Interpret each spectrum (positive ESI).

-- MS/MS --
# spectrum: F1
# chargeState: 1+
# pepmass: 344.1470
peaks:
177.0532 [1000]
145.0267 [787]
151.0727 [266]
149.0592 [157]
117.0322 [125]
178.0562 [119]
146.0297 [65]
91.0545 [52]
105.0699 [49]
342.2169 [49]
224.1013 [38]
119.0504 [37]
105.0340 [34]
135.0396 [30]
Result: Main product ions: 177.0532 C10H9O3+, 145.0267 C9H5O2+. Formula C19H21NO5, ion [M+H]+. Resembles n-feruloyl-3-methoxytyramine (COc1cc(C=CC(O)=NCCc2ccc(O)c(OC)c2)ccc1O) but not peak for peak; possibly an isomer. Class: Cinnamic acids and derivatives. tR 272 s.

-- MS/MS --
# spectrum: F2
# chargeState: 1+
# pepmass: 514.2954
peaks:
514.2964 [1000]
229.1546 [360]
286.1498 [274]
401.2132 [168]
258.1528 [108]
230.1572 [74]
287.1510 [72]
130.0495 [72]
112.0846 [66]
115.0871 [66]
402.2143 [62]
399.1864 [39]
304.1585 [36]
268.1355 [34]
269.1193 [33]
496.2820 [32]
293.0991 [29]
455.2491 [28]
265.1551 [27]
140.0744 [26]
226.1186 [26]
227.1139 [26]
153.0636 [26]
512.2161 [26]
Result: Fragments: 286.1498 C11H20N5O4+, 229.1546 C11H21N2O3+. C22H40N7O7+; most likely C22H39N7O7 as [M+H]+. No structure assigned. Estimated probability 0.97. tR 130 s.

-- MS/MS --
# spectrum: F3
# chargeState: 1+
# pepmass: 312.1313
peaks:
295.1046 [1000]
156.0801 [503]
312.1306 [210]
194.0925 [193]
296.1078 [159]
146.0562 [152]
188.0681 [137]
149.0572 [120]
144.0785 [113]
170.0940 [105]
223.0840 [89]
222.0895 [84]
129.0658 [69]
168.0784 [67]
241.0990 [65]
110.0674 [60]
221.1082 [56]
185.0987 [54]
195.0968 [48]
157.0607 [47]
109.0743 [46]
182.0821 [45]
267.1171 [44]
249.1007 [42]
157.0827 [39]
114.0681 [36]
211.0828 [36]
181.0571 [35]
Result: Assigned ions: 295.1046 C17H15N2O3+, 194.0925 C9H12N3O2+, 156.0801 C11H10N+, 146.0562 C4H8N3O3+. Ion formula C17H18N3O3+; adduct and structure open. Estimated probability 0.99. tR 272 s.

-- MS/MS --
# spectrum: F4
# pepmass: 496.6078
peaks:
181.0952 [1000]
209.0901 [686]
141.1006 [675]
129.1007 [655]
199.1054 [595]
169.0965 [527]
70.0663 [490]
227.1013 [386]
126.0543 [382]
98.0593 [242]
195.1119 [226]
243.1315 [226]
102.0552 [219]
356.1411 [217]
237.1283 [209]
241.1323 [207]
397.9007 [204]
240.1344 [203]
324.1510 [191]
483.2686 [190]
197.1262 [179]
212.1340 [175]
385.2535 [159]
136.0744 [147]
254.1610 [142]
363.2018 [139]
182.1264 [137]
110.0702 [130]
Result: Not annotated. tR 176 s.

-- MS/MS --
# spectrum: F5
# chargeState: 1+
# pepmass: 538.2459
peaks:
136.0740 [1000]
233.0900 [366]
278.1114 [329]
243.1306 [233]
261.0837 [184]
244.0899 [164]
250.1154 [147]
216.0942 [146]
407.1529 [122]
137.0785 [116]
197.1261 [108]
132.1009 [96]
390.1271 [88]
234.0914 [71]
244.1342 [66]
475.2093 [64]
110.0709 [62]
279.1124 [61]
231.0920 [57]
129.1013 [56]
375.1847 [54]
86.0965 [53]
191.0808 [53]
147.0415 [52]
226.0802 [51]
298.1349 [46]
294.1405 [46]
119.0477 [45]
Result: Fragment formulas: 407.1529 C18H23N4O7+, 278.1114 C13H16N3O4+, 244.0899 C9H14N3O5+, 243.1306 C6H19N4O6+, 233.0900 C12H13N2O3+, 132.1009 C6H14NO2+. C24H36N5O9+; most likely C24H35N5O9 as [M+H]+. No structure assigned. Likely class: Polypeptides. Estimated probability 0.95. tR 181 s.
Chance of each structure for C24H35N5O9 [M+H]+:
  7% CC(C)CC(NC(=O)C(CCC(=O)O)NC(=O)C(CC(N)=O)NC(=O)C(N)Cc1ccc(O)cc1)C(=O)O (in silico)
  7% CCC(C)C(NC(=O)C(CCC(=O)O)NC(=O)C(CC(N)=O)NC(=O)C(N)Cc1ccc(O)cc1)C(=O)O (in silico)
  86% not listed

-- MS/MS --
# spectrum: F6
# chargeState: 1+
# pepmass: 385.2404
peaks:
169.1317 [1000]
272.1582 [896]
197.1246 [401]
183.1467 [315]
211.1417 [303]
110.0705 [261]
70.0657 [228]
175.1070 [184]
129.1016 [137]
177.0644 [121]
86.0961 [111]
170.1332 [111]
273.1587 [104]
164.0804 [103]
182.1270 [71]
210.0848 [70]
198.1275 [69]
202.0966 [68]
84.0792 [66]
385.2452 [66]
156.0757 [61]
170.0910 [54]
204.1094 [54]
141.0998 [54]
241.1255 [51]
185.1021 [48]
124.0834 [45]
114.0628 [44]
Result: Peaks explained: 272.1582 C12H22N3O4+, 211.1417 C11H19N2O2+, 197.1246 C5H17N4O4+, 169.1317 C9H17N2O+, 110.0705 C5H8N3+, 70.0657 C4H8N+. C18H33N4O5+; most likely C18H32N4O5 as [M+H]+. No structure assigned. Likely class: Polypeptides. Estimated probability 0.94. tR 181 s.
Chance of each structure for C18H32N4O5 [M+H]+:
  7% CCC(C)C(N)C(=O)N1CCCC1C(=O)NC(C(=O)NCC(=O)O)C(C)C (in silico)
  4% CC(C)CC(N)C(=O)N1CCCC1C(=O)NC(C(=O)NCC(=O)O)C(C)C (in silico)
  89% not listed

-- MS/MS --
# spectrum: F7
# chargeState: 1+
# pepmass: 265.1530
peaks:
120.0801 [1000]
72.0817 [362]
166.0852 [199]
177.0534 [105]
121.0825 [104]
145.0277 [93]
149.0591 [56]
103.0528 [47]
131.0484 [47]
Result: Main product ions: 177.0534 C10H9O3+, 166.0852 C9H12NO2+, 149.0591 C9H9O2+, 145.0277 C9H5O2+, 120.0801 C8H10N+, 72.0817 C4H10N+. Ion formula C14H21N2O3+; adduct and structure open. Likely class: Carboxylic acids and derivatives. Estimated probability 1.00. tR 118 s.

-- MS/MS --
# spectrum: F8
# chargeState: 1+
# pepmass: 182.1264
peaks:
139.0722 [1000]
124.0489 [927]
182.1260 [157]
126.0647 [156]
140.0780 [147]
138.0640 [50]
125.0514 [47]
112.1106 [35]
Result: Fragment formulas: 126.0647 C5H8N3O+, 124.0489 C5H6N3O+. C9H16N3O+; most likely C9H15N3O as [M+H]+. No structure assigned. Estimated probability 0.98. tR 196 s.

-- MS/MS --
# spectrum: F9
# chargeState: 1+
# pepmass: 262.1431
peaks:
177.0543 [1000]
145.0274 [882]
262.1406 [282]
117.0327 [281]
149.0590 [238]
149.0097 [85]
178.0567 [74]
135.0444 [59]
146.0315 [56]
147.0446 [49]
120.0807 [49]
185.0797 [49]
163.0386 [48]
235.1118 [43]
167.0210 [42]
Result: Ion formula C15H20NO3+; adduct and structure open. Likely class: Cinnamic acids and derivatives. Estimated probability 1.00. tR 290 s.

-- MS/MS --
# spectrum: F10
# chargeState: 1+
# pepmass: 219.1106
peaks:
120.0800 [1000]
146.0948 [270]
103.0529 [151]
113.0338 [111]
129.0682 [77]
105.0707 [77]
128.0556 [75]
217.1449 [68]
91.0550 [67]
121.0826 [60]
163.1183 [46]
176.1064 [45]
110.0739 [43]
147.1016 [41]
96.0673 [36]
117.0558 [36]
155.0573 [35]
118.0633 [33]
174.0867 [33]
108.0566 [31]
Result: Fragments: 146.0948 C10H12N+, 120.0800 C8H10N+, 103.0529 C8H7+. C12H15N2O2+; most likely C12H14N2O2 as [M+H]+. No structure assigned. Likely class: Carboxylic acids and derivatives. Estimated probability 0.97. tR 173 s.
Chance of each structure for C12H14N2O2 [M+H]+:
  45% Cyclo(L-Phe-Ala), CC1NC(=O)C(Cc2ccccc2)NC1=O
  55% not listed

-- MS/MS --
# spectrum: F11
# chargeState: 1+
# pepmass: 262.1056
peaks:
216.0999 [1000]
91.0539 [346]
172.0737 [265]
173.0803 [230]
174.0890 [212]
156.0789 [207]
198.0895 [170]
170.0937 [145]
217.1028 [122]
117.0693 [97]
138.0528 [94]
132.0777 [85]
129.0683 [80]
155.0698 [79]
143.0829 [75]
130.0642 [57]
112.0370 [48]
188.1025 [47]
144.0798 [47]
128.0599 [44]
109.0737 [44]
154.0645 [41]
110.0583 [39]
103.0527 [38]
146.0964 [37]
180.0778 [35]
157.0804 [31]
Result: Fragments: 216.0999 C13H14NO2+, 173.0803 C8H13O4+, 172.0737 C11H10NO+, 91.0539 C7H7+. C14H16NO4+; most likely C14H15NO4 as [M+H]+. No structure assigned. Estimated probability 0.91. tR 256 s.

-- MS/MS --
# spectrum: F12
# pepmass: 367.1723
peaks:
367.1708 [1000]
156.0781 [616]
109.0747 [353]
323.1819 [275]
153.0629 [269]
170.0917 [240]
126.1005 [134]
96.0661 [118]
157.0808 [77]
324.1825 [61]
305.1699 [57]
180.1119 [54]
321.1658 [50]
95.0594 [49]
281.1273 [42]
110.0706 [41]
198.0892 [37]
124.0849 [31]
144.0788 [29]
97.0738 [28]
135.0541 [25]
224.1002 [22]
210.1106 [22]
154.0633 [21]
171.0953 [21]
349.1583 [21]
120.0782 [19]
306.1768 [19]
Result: No confident match or formula. tR 238 s.

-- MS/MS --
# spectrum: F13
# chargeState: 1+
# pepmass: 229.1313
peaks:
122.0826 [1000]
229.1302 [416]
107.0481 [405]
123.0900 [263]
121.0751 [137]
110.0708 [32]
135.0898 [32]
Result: Fragment formulas: 123.0900 C7H11N2+, 121.0751 C7H9N2+, 107.0481 C7H7O+. C14H17N2O+; most likely C14H16N2O as [M+H]+. No structure assigned. Estimated probability 1.00. tR 270 s.

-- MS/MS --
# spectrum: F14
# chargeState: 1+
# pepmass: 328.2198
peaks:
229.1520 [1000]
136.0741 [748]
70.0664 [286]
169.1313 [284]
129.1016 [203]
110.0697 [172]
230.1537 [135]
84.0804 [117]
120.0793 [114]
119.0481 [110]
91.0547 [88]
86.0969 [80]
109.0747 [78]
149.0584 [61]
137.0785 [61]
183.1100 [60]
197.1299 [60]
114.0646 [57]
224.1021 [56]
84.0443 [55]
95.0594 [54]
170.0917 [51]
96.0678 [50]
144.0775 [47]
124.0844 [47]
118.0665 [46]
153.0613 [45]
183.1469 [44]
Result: Fragment formulas: 229.1520 C11H21N2O3+, 136.0741 C8H10NO+. C16H30N3O4+; most likely C16H29N3O4 as [M+H]+. No structure assigned. Estimated probability 0.95. tR 186 s.
Chance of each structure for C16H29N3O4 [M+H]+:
  31% Diprotin B, CC(C)CC(NC(=O)C1CCCN1C(=O)C(N)C(C)C)C(=O)O
  10% CCC(C)C(NC(=O)C1CCCN1C(=O)C(N)C(C)C)C(=O)O
  59% not listed

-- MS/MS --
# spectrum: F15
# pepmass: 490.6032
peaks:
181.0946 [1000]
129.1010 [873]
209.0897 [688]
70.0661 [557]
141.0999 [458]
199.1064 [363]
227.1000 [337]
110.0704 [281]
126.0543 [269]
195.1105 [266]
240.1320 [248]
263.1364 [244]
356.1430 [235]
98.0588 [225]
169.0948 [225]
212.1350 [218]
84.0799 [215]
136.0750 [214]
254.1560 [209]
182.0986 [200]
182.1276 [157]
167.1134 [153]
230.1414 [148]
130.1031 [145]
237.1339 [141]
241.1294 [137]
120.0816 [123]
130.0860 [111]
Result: Unknown. tR 190 s.

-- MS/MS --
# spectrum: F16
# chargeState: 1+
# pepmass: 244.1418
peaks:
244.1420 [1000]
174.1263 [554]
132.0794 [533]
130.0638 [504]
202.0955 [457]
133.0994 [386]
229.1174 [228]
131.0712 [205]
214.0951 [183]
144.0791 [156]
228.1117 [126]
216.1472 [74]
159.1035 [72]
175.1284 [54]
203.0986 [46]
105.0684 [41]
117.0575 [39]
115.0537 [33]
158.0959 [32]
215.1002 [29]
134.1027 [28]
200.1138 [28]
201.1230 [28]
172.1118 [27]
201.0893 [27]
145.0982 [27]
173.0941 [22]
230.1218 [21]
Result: Fragment formulas: 174.1263 C12H16N+, 132.0794 C9H10N+, 130.0638 C9H8N+. C14H18N3O+; most likely C14H17N3O as [M+H]+. No structure assigned. Estimated probability 0.99. tR 281 s.
Chance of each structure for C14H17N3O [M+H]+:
  15% CC(C)c1ccc(C=C2C(=O)N=C(N)N2C)cc1
  85% not listed

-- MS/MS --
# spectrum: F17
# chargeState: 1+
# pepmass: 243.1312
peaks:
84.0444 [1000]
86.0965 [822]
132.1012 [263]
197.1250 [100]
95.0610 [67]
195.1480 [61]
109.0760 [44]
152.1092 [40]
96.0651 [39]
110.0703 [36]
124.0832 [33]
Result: Main product ions: 86.0965 C5H12N+, 84.0444 C4H6NO+. Ion formula C11H19N2O4+; adduct and structure open. Likely class: Carboxylic acids and derivatives. Estimated probability 0.92. tR 179 s.

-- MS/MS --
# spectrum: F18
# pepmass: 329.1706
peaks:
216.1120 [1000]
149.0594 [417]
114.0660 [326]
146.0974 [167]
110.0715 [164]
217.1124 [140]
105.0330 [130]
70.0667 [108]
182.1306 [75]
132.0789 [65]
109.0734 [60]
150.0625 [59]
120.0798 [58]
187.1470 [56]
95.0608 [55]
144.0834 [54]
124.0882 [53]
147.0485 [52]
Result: Unknown. tR 120 s.

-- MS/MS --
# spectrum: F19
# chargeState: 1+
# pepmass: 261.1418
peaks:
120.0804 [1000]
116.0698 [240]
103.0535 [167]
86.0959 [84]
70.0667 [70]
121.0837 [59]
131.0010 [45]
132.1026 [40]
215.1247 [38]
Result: Main product ions: 120.0804 C8H10N+, 116.0698 C5H10NO2+. Ion formula C11H21N2O5+; adduct and structure open. Likely class: Carboxylic acids and derivatives. Estimated probability 0.98. tR 137 s.

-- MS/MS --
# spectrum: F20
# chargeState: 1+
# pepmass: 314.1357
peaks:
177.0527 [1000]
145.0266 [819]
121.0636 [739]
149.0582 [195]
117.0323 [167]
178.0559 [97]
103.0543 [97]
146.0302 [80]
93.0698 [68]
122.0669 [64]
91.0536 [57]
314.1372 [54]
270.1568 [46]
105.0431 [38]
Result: Fragments: 177.0527 C10H9O3+, 149.0582 C9H9O2+, 145.0266 C9H5O2+, 121.0636 C8H9O+, 117.0323 C8H5O+, 103.0543 C8H7+. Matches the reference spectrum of feruloyltyramine. Formula C18H19NO4, ion [M+H]+, structure COc1cc(C=CC(=O)NCCc2ccc(O)cc2)ccc1O. (Benzenoids > Phenols). tR 267 s.

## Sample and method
Source given for the study: food metagenome
Acquired on: maXis
Extract: ethanol
Material: spiced, cooked chicken in chicken biryani
Method: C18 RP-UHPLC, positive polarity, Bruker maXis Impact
Project: GFOP - Food - Plate5 meat
Tags: Global FoodOmics, food, metabolome, meat, raw, microbiome
MassIVE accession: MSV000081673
